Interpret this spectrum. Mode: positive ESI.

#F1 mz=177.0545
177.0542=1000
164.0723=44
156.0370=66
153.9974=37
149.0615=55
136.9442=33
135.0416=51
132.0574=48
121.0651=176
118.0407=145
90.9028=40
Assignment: Ion C10H9O3+, likely [M+H]+ of C10H8O3; structure open. (p = 0.96). Elutes at 3.3 min.
Peak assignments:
  m/z 121.0651 C8H9O+
  m/z 177.0542 C10H9O3+ precursor
Candidates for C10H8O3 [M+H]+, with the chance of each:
  herniarin, COc1ccc2ccc(=O)oc2c1: 0.21
  6-methoxycoumarin, COc1ccc2oc(=O)ccc2c1: 0.06
  6-methyl-2-oxo-3H-1-benzofuran-7-carbaldehyde, Cc1ccc2c(c1C=O)OC(=O)C2: 0.04
  not listed: 0.69

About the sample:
Sample origin: Citrus medica
Instrument: maXis 4G
Preparation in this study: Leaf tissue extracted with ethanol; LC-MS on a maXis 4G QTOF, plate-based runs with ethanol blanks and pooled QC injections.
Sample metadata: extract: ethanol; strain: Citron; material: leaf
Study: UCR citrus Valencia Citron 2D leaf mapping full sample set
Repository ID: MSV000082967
